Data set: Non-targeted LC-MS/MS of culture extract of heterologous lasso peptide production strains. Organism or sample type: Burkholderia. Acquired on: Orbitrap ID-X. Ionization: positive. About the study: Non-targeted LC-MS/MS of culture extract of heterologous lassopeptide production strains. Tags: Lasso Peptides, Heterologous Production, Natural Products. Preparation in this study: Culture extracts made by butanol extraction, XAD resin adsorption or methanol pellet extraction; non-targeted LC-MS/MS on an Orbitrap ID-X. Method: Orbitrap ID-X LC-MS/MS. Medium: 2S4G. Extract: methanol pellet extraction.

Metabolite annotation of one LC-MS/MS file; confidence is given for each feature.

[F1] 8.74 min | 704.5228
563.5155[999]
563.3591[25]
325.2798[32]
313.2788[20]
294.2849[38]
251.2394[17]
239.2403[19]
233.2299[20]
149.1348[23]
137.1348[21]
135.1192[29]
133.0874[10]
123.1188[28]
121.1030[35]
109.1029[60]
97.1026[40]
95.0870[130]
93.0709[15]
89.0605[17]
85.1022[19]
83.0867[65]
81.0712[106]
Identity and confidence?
The ion is C38H75NO8P+. Class: Glycerophospholipids.

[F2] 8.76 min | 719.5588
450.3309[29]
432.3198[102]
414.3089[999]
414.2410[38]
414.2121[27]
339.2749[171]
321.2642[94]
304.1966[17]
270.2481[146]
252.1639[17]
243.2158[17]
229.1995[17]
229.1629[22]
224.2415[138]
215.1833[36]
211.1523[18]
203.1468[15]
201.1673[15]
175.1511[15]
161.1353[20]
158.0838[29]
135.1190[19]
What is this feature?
No annotation.

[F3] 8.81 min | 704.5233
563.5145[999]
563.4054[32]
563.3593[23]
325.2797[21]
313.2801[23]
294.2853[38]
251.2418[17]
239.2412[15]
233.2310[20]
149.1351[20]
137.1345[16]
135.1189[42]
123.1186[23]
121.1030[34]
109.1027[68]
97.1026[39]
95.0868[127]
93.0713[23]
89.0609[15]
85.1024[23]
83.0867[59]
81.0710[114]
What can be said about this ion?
The ion is C38H75NO8P+.

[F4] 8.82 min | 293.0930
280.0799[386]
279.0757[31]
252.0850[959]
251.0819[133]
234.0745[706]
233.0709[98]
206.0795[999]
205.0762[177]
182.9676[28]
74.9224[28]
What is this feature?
Unassigned.

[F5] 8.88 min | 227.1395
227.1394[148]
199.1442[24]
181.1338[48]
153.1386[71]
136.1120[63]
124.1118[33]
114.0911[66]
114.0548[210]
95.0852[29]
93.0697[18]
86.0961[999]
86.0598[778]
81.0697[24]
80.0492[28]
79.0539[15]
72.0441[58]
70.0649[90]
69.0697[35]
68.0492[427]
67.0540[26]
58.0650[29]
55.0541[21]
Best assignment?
Tentative: cyclo(L-Leu-L-4-Hyp) (C11H18N2O3, [M+H]+), CC(C)CC1NC(=O)C2CC(O)CN2C1=O, or a close isomer. (Organic acids and derivatives / Carboxylic acids and derivatives)

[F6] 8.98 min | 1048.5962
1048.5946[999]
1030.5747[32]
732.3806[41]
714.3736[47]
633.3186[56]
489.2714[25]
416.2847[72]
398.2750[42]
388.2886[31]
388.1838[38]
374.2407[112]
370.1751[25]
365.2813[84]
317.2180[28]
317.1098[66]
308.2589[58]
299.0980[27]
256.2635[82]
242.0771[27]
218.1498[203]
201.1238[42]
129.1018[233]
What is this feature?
No annotation.

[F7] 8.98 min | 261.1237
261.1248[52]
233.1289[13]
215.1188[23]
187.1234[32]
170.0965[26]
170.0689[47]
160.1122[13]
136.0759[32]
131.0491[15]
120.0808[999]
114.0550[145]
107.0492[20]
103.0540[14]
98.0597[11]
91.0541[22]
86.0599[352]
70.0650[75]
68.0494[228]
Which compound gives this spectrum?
Ion C14H17N2O3+, likely [M+H]+ of C14H16N2O3; structure open. Class: Carboxylic acids and derivatives.
Chance of each structure for C14H16N2O3 [M+H]+: cyclo(Phe-4-Hyp), O=C1C(Cc2ccccc2)N=C(O)C2CC(O)CN12 30%; cyclo(tyrosyl-prolyl), O=C1NC(Cc2ccc(O)cc2)C(=O)N2CCCC12 27%; cyclo(-L-Phe-D-6-Hyp), O=C1C(Cc2ccccc2)N=C(O)C2(O)CCCN12 9%; O=C1NC(Cc2ccccc2)C(=O)N2CCC(O)C12 3%; other 31%

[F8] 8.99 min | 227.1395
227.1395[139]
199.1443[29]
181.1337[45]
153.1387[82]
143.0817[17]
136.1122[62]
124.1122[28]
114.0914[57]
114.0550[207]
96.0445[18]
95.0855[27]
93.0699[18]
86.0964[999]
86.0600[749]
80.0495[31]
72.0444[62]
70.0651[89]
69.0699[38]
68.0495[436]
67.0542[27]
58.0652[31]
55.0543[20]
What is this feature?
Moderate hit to cyclo(L-Leu-L-4-Hyp), CC(C)CC1NC(=O)C2CC(O)CN2C1=O; C11H18N2O3 as [M+H]+. The formula is firmer than the structure. Class: Organic acids and derivatives > Carboxylic acids and derivatives.

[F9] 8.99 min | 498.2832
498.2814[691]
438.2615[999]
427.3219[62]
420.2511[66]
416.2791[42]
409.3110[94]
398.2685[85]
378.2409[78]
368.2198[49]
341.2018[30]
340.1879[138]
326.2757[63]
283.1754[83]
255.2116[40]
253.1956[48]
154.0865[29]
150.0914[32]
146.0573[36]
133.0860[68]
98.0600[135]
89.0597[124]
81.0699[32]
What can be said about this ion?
Ion C27H41NNaO6+, likely [M+Na]+ of C27H41NO6; structure open.
Chance of each structure for C27H41NO6 [M+Na]+: CC(=O)OC(C)C=CC(=O)NC1CC(C)C(CC=C(C)C=CC2CC3(CCO2)OC3C)OC1C 4%; CC(=O)CC1CC2(CO2)CC(C=CC(C)=CCC2OC(C)C(NC(=O)C=CC(C)O)CC2C)O1 4%; CC(=O)OC(C)C=CC(=O)NC1CCC(CC=C(C)C=CC2OC(C)(C)CC3(CO3)C2O)CC1 4%; other 88%

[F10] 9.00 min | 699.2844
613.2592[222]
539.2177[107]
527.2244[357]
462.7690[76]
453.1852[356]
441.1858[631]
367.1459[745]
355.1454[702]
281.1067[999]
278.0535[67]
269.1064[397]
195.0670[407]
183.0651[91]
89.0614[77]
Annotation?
No confident match or formula.

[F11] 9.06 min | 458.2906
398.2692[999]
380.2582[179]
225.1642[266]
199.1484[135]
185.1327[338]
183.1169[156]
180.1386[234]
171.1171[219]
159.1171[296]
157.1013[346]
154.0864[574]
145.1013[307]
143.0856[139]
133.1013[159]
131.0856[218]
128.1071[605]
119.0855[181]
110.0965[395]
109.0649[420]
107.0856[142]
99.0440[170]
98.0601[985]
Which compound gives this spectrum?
The ion is C27H40NO5+.

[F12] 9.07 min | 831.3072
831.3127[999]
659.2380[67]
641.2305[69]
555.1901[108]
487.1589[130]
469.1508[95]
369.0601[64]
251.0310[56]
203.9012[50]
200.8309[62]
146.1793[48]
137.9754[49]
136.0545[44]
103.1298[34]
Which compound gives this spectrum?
Not annotated.

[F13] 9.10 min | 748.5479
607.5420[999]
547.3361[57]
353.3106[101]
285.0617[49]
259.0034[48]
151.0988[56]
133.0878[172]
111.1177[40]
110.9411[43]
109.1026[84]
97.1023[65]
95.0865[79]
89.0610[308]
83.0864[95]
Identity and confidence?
Not annotated.

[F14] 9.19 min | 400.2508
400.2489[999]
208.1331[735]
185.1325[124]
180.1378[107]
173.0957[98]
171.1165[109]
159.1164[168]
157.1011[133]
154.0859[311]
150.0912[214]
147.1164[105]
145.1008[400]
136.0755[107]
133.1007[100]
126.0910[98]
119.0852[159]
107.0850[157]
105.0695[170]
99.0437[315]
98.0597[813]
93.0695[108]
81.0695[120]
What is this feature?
The ion is C24H34NO4+.
Chance of each structure for C24H35NO5 [M+H-H2O]+: CC(C=CC1CC(C)=CC(=O)O1)=CCC1OC(C)C(NC(=O)C=CC(C)O)CC1C (in silico) 13%; CC(C=C=C1CC2(CCO1)CO2)=CCC1OC(C)C(NC(=O)C=CC(C)O)CC1C 7%; other 80%

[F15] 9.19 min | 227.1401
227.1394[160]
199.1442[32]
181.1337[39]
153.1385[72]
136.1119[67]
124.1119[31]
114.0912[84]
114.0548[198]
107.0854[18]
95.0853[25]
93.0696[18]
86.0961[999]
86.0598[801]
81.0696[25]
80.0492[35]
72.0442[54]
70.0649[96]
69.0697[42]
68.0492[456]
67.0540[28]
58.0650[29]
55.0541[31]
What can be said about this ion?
C11H18N2O3, [M+H]+: cyclo(L-Leu-L-4-Hyp) or an isomer (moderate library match). CC(C)CC1NC(=O)C2CC(O)CN2C1=O

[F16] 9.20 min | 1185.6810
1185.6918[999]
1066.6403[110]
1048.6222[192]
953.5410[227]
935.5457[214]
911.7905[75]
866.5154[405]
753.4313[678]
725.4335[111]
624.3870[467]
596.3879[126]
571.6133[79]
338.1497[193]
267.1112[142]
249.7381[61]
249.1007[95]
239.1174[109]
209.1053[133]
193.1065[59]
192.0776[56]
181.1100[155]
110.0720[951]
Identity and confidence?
No confident match or formula.

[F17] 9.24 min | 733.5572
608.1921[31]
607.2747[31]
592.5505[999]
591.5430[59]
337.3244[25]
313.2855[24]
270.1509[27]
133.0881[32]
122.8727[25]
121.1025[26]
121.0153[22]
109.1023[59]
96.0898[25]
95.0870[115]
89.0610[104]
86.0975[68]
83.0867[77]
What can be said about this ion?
Not annotated.

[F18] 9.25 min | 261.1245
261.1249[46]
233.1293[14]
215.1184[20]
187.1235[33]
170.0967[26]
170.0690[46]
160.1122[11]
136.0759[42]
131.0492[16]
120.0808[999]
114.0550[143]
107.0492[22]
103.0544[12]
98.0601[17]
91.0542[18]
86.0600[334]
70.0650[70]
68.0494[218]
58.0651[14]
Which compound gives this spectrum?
Ion C14H17N2O3+, likely [M+H]+ of C14H16N2O3; structure open.
Chance of each structure for C14H16N2O3 [M+H]+: cyclo(Phe-4-Hyp), O=C1C(Cc2ccccc2)N=C(O)C2CC(O)CN12 30%; cyclo(tyrosyl-prolyl), O=C1NC(Cc2ccc(O)cc2)C(=O)N2CCCC12 27%; cyclo(-L-Phe-D-6-Hyp), O=C1C(Cc2ccccc2)N=C(O)C2(O)CCCN12 9%; O=C1NC(Cc2ccccc2)C(=O)N2CCC(O)C12 3%; other 31%

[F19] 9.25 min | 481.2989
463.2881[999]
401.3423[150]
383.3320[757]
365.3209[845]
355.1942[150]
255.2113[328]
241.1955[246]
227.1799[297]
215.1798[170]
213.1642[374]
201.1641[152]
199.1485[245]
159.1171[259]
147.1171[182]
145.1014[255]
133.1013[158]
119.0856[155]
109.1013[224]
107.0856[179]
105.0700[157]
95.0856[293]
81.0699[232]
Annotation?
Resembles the [M+H-2H2O]+ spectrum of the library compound (CC(CCCC(C)(O)COS(=O)(=O)O)C1CCC2C3C(O)CC4CC(O)CCC4(C)C3CC(O)C12C, m/z 497.2931); the precursor differs by -O. Ion formula C27H45O5S+. The link is tentative.

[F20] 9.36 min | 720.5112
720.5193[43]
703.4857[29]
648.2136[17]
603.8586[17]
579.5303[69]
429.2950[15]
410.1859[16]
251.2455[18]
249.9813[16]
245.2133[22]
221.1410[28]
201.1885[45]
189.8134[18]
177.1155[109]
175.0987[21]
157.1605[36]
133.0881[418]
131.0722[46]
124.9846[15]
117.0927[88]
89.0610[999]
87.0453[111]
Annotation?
No annotation.

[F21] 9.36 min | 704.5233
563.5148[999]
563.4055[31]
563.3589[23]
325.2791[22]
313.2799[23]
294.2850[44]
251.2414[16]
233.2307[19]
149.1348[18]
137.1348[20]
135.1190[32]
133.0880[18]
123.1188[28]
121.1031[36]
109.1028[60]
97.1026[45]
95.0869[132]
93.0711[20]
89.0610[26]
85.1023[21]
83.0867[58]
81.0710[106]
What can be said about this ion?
The ion is C38H75NO8P+. Class: Glycerophospholipids.

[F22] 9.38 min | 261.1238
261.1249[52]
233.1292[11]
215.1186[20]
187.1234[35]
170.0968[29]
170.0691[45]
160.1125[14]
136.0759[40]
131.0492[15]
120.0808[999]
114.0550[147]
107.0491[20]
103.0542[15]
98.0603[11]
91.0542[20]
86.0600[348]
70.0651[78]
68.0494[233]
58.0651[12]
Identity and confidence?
Ion C14H17N2O3+, likely [M+H]+ of C14H16N2O3; structure open. Class: Carboxylic acids and derivatives.
Chance of each structure for C14H16N2O3 [M+H]+: cyclo(Phe-4-Hyp), O=C1C(Cc2ccccc2)N=C(O)C2CC(O)CN12 30%; cyclo(tyrosyl-prolyl), O=C1NC(Cc2ccc(O)cc2)C(=O)N2CCCC12 27%; cyclo(-L-Phe-D-6-Hyp), O=C1C(Cc2ccccc2)N=C(O)C2(O)CCCN12 9%; O=C1NC(Cc2ccccc2)C(=O)N2CCC(O)C12 3%; other 31%

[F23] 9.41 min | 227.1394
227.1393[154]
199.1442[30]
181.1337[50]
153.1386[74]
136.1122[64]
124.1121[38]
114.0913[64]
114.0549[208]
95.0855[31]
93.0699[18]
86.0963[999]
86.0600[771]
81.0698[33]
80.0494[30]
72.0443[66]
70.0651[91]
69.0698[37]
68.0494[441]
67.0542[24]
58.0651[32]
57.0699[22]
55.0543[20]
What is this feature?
C11H18N2O3, [M+H]+: cyclo(L-Leu-L-4-Hyp) or an isomer (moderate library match). CC(C)CC1NC(=O)C2CC(O)CN2C1=O

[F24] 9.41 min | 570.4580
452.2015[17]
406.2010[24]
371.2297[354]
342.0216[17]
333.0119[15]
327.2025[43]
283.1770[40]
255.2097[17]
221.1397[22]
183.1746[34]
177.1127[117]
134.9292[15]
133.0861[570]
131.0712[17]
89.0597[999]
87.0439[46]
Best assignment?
Ion C29H64NO9+, likely [M+NH4]+ of C29H60O9; structure open. Class: Organooxygen compounds.
Chance of each structure for C29H60O9 [M+NH4]+: CCCCCCCCCCCC(C)OCCOCCOCCOCCOCCOCCOCCOCCO 26%; CCCCCCCCCCCCCOCCOCCOCCOCCOCCOCCOCCOCCO 14%; CCCCCCCCCCC(CC)OCCOCCOCCOCCOCCOCCOCCOCCO (in silico) 4%; CCCCCCC(CCCCCC)OCCOCCOCCOCCOCCOCCOCCOCCO (in silico) 3%; other 53%

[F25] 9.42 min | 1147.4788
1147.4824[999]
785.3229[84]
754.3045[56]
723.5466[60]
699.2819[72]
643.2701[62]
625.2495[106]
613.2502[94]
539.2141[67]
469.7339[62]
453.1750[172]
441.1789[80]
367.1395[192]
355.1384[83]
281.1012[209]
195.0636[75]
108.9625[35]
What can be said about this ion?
Unknown.
